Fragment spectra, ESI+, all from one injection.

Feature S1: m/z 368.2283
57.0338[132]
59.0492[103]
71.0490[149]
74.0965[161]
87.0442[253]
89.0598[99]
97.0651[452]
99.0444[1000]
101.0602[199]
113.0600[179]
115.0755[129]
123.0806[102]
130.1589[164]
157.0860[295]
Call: Assigned ions: 157.0860 C8H13O3+, 99.0444 C5H7O2+, 97.0651 C6H9O+, 87.0442 C4H7O2+. Ion C16H34NO8+, likely [M+NH4]+ of C16H30O8; structure open. (p = 0.96). Retention time: 255 s.

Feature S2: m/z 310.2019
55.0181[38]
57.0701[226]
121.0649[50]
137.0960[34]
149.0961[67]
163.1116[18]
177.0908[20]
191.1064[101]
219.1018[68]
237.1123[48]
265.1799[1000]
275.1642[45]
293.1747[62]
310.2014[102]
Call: Fragment formulas: 293.1747 C17H25O4+, 265.1799 C16H25O3+, 191.1064 C12H15O2+, 149.0961 C10H13O+, 121.0649 C8H9O+, 57.0701 C4H9+. Composition C17H28NO4+; not identified further. (p = 1.00). Retention time: 424 s.

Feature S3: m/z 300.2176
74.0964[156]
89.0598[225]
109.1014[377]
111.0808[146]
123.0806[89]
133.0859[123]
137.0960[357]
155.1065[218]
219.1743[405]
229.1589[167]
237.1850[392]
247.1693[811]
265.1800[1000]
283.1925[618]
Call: Fragments: 283.1925 C16H27O4+, 265.1800 C16H25O3+, 247.1693 C16H23O2+, 237.1850 C15H25O2+, 219.1743 C15H23O+, 109.1014 C8H13+. Composition C16H30NO4+; not identified further. (p = 1.00). Retention time: 369 s.

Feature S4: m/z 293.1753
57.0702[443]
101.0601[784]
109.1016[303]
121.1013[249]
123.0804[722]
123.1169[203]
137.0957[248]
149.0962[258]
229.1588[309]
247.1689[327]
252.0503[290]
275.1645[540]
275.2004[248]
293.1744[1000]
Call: Assigned ions: 275.1645 C17H23O3+, 123.0804 C8H11O+, 101.0601 C5H9O2+, 57.0702 C4H9+. Composition C17H25O4+; not identified further. (p = 0.98). Retention time: 382 s.

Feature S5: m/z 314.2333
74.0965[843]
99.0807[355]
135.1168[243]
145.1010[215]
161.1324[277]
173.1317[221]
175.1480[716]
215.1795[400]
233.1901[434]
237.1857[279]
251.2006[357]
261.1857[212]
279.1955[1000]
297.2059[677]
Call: Fragment formulas: 297.2059 C17H29O4+, 279.1955 C17H27O3+, 233.1901 C16H25O+, 215.1795 C16H23+. Composition C17H32NO4+; not identified further. (p = 0.96). Retention time: 369 s.

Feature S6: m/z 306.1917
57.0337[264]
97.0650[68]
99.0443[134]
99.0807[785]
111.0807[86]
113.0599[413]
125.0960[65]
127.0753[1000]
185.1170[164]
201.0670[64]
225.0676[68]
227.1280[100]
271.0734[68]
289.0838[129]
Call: Main product ions: 127.0753 C7H11O2+, 113.0599 C6H9O2+, 99.0807 C6H11O+. Ion C14H28NO6+, likely [M+NH4]+ of C14H24O6; structure open. (p = 0.95). Retention time: 273 s.

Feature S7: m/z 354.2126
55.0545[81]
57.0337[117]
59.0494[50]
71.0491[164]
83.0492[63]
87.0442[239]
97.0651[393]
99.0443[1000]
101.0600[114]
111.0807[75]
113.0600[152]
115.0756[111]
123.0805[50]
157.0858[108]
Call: Main product ions: 99.0443 C5H7O2+, 97.0651 C6H9O+, 87.0442 C4H7O2+. Ion C15H32NO8+, likely [M+NH4]+ of C15H28O8; structure open. (p = 0.94). Retention time: 244 s.

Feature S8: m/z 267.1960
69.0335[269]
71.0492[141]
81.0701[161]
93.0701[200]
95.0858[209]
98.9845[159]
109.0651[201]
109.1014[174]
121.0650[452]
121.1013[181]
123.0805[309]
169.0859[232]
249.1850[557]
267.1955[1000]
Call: Main product ions: 249.1850 C16H25O2+, 123.0805 C8H11O+, 121.0650 C8H9O+. Composition C16H27O3+; not identified further. (p = 1.00). Retention time: 385 s.

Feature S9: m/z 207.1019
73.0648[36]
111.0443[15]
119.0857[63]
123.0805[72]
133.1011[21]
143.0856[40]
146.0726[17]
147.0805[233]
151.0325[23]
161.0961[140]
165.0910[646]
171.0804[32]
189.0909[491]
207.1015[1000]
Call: Fragments: 189.0909 C12H13O2+, 165.0910 C10H13O2+, 161.0961 C11H13O+, 147.0805 C10H11O+, 123.0805 C8H11O+, 119.0857 C9H11+. Composition C12H15O3+; not identified further. (p = 1.00). Retention time: 322 s.

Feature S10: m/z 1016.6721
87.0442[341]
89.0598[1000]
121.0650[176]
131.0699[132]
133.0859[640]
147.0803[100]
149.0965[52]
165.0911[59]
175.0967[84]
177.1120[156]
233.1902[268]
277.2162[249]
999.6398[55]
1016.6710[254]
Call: Main product ions: 89.0598 C4H9O2+, 87.0442 C4H7O2+. Ion C50H98NO19+, likely [M+NH4]+ of C50H94O19; structure open. Class: Benzene and substituted derivatives. (p = 0.91). Retention time: 482 s.
Chance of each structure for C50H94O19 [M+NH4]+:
- CC(C)(C)CC(C)(C)c1ccc(OCCOCCOCCOCCOCCOCCOCCOCCOCCOCCOCCOCCOCCOCCOCCOCCOCCOCCO)cc1 0.48
- CCCCCCCCc1ccc(OCCOCCOCCOCCOCCOCCOCCOCCOCCOCCOCCOCCOCCOCCOCCOCCOCCOCCO)cc1 0.21
- other 0.31

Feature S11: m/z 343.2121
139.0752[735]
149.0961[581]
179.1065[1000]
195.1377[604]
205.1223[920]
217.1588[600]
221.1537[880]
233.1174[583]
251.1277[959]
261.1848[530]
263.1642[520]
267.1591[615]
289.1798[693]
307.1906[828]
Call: Fragment formulas: 307.1906 C18H27O4+, 221.1537 C14H21O2+, 179.1065 C11H15O2+. Ion C18H31O6+, likely [M+H]+ of C18H30O6; structure open. (p = 0.91). Retention time: 256 s.

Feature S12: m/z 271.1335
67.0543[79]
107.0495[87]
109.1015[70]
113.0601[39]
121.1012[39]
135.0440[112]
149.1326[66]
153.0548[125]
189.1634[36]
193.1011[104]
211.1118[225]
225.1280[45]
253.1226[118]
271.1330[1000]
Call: Peaks explained: 253.1226 C17H17O2+, 211.1118 C15H15O+, 153.0548 C8H9O3+, 135.0440 C8H7O2+. Composition C17H19O3+; not identified further. (p = 1.00). Retention time: 343 s.

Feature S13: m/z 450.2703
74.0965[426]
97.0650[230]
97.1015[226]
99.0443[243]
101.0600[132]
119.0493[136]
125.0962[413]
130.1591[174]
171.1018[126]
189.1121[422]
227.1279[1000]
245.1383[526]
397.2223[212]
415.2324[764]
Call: Main product ions: 415.2324 C21H35O8+, 245.1383 C12H21O5+, 227.1279 C12H19O4+, 189.1121 C9H17O4+, 125.0962 C8H13O+, 99.0443 C5H7O2+. Composition C21H40NO9+; not identified further. Class: Glycerolipids. (p = 1.00). Retention time: 330 s.

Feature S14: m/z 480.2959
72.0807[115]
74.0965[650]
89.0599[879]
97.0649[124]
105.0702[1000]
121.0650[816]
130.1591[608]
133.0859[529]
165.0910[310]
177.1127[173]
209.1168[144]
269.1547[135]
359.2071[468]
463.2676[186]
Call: Assigned ions: 121.0650 C8H9O+, 105.0702 C8H9+. Composition C26H42NO7+; not identified further. (p = 0.93). Retention time: 418 s.

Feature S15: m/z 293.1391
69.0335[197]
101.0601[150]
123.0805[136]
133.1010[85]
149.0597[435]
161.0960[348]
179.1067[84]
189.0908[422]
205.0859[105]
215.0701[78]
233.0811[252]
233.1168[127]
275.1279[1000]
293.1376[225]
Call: Main product ions: 275.1279 C16H19O4+, 189.0908 C12H13O2+, 149.0597 C9H9O2+. Ion C16H21O5+, likely [M+H]+ of C16H20O5; structure open. (p = 0.92). Retention time: 282 s.

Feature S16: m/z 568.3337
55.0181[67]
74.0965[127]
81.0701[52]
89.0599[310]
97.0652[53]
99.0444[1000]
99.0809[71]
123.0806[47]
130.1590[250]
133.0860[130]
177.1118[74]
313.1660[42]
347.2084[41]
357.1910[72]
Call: Main product ions: 177.1118 C8H17O4+, 99.0809 C6H11O+, 99.0444 C5H7O2+, 89.0599 C4H9O2+. Composition C26H50NO12+; not identified further. (p = 0.99). Retention time: 353 s.

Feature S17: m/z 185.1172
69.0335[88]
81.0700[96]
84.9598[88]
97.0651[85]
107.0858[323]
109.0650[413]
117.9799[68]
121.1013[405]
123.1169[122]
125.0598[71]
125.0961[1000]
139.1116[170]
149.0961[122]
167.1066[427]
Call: Peaks explained: 167.1066 C10H15O2+, 139.1116 C9H15O+, 125.0961 C8H13O+, 121.1013 C9H13+, 109.0650 C7H9O+, 107.0858 C8H11+. Ion C10H17O3+, likely [M+H]+ of C10H16O3; structure open. (p = 0.74). Retention time: 249 s.

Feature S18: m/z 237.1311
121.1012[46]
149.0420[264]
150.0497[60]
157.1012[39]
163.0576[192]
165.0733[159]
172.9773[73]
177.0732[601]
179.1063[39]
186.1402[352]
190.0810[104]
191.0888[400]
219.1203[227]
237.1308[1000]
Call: Fragment formulas: 191.0888 C12H15S+, 177.0732 C11H13S+, 149.0420 C9H9S+. Composition C14H21OS+; not identified further. (p = 0.99). Retention time: 379 s.

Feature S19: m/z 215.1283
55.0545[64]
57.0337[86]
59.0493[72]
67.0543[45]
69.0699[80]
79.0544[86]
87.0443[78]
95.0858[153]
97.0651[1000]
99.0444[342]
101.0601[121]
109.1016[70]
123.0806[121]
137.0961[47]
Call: Main product ions: 99.0444 C5H7O2+, 97.0651 C6H9O+. Ion C11H19O4+, likely [M+H]+ of C11H18O4; structure open. (p = 0.93). Retention time: 284 s.

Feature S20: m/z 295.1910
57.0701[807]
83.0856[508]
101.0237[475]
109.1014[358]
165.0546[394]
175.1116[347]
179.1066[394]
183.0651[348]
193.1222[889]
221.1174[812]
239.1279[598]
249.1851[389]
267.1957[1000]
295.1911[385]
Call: Peaks explained: 267.1957 C16H27O3+, 221.1174 C13H17O3+, 193.1222 C12H17O2+. Composition C17H27O4+; not identified further. (p = 0.99). Retention time: 417 s.

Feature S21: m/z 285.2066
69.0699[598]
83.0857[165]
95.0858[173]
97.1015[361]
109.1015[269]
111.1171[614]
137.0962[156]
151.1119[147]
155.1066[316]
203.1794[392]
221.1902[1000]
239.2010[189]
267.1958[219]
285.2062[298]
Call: Composition C16H29O4+; not identified further. (p = 0.99). Retention time: 390 s.

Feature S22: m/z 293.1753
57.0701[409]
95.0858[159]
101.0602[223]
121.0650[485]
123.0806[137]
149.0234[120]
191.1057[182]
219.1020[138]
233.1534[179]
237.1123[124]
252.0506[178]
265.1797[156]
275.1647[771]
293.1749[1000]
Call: Peaks explained: 275.1647 C17H23O3+, 121.0650 C8H9O+, 57.0701 C4H9+. Ion C17H25O4+, likely [M+H]+ of C17H24O4; structure open. (p = 0.83). Retention time: 426 s.

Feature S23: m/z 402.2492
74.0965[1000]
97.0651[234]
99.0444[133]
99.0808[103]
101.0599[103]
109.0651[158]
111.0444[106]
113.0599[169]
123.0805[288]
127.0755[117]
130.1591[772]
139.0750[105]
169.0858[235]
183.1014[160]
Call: Fragments: 183.1014 C10H15O3+, 169.0858 C9H13O3+, 123.0805 C8H11O+, 113.0599 C6H9O2+, 109.0651 C7H9O+, 97.0651 C6H9O+. Composition C20H36NO7+; not identified further. (p = 0.91). Retention time: 303 s.

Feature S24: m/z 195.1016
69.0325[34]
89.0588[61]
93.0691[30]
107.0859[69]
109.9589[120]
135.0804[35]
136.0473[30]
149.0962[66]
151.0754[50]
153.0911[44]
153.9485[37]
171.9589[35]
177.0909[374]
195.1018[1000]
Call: Assigned ions: 177.0909 C11H13O2+, 107.0859 C8H11+. Composition C11H15O3+; not identified further. May be an in-source fragment. (p = 1.00). Retention time: 228 s.

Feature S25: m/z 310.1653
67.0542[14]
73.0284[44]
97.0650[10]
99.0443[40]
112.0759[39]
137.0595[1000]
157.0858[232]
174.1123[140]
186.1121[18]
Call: Fragments: 157.0858 C8H13O3+, 137.0595 C8H9O2+. Composition C16H24NO5+; not identified further. Class: Phenols. (p = 0.97). Retention time: 242 s.

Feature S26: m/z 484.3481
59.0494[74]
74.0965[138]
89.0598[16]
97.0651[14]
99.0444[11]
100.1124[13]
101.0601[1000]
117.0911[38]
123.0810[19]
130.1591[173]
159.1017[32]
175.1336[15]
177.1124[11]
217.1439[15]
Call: Main product ions: 101.0601 C5H9O2+, 59.0494 C3H7O+. Ion C23H50NO9+, likely [M+NH4]+ of C23H46O9; structure open. (p = 0.96). Retention time: 381 s.
Chance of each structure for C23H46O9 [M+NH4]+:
- CC(=O)OC(C)COC(C)COC(C)COC(C)COC(C)COC(C)COC(C)CO (in silico) 0.10
- CC(=O)OCC(C)OCC(C)OCC(C)OCC(C)OCC(C)OCC(C)OCC(C)O (in silico) 0.09
- other 0.81

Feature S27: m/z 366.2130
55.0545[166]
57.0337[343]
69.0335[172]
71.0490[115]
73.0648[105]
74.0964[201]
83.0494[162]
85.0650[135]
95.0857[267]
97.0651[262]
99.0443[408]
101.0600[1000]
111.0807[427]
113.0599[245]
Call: Assigned ions: 111.0807 C7H11O+, 101.0600 C5H9O2+, 99.0443 C5H7O2+. Composition C16H32NO8+; not identified further. (p = 0.97). Retention time: 336 s.

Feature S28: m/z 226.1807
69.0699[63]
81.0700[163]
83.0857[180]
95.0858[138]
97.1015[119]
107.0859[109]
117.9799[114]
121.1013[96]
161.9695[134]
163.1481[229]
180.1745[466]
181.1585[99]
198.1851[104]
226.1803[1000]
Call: Fragments: 180.1745 C12H22N+, 163.1481 C12H19+. Composition C13H24NO2+; not identified further. (p = 1.00). Retention time: 311 s.

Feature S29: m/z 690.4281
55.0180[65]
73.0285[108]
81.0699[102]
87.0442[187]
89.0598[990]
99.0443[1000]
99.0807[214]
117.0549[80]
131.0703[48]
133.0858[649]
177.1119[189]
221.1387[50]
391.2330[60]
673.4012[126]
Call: Main product ions: 99.0807 C6H11O+, 99.0443 C5H7O2+, 89.0598 C4H9O2+. Ion C31H64NO15+, likely [M+NH4]+ of C31H60O15; structure open. Class: Organooxygen compounds. (p = 0.98). Retention time: 294 s.
Chance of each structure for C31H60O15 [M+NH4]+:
- C#CCOCCOCCOCCOCCOCCOCCOCCOCCOCCOCCOCCOCCOCCOCCO 0.19
- C=CC(=O)OCCOCCOCCOCCOCCOCCOCCOCCOCCOCCOCCOCCOCCOCC 0.06
- other 0.75

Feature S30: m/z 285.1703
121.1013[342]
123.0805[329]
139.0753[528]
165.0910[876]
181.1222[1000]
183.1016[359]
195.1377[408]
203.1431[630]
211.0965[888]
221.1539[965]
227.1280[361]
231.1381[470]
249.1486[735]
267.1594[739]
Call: Fragments: 221.1539 C14H21O2+, 211.0965 C11H15O4+, 181.1222 C11H17O2+. Composition C15H25O5+; not identified further. (p = 1.00). Retention time: 268 s.

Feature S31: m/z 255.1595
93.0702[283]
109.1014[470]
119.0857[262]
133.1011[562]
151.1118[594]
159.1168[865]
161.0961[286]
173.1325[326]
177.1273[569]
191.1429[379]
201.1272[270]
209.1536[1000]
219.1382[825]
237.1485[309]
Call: Peaks explained: 209.1536 C13H21O2+, 159.1168 C12H15+. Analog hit: Dihydroartemisinin | CC1CCC2C(C)C(O)OC3OC4(C)CCC1C32OO4 | [M+H-H2O]+ | delta -12.0000 | -C. That gives C14H23O4+. Treat the relationship as a lead only. Retention time: 289 s.

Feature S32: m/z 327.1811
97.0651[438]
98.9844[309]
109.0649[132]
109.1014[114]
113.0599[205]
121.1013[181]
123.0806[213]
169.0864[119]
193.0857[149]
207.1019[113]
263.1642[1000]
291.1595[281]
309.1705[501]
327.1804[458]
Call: Fragment formulas: 309.1705 C17H25O5+, 291.1595 C17H23O4+, 263.1642 C16H23O3+, 97.0651 C6H9O+. Composition C17H27O6+; not identified further. (p = 0.99). Retention time: 322 s.

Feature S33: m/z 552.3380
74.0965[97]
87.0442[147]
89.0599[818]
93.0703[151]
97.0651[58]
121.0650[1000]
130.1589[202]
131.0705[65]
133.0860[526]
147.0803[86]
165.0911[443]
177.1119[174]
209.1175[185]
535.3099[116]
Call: Fragment formulas: 165.0911 C10H13O2+, 121.0650 C8H9O+, 89.0599 C4H9O2+. Composition C26H50NO11+; not identified further. Class: Phenol ethers. (p = 1.00). Retention time: 306 s.

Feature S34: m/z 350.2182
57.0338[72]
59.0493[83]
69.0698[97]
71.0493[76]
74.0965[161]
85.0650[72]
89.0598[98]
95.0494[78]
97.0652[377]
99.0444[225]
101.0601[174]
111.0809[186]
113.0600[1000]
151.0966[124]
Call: Fragment formulas: 113.0600 C6H9O2+, 97.0652 C6H9O+. Ion C16H32NO7+, likely [M+NH4]+ of C16H28O7; structure open. (p = 0.98). Retention time: 309 s.

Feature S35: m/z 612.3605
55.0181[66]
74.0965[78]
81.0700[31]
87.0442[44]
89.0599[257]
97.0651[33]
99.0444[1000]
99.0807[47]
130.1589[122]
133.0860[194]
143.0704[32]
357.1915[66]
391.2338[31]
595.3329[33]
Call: Fragment formulas: 99.0444 C5H7O2+, 89.0599 C4H9O2+, 55.0181 C3H3O+. Ion C28H54NO13+, likely [M+NH4]+ of C28H50O13; structure open. Class: Carboxylic acids and derivatives. (p = 0.97). Retention time: 355 s.

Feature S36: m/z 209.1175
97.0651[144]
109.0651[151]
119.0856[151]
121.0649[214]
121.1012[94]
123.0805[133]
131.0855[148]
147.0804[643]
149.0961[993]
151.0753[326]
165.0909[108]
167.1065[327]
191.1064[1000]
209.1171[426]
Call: Main product ions: 191.1064 C12H15O2+, 149.0961 C10H13O+. Composition C12H17O3+; not identified further. (p = 1.00). Retention time: 230 s.

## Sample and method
Organism listed for the study: Cyanobacteria
Mass spectrometer: Q Exactive
Study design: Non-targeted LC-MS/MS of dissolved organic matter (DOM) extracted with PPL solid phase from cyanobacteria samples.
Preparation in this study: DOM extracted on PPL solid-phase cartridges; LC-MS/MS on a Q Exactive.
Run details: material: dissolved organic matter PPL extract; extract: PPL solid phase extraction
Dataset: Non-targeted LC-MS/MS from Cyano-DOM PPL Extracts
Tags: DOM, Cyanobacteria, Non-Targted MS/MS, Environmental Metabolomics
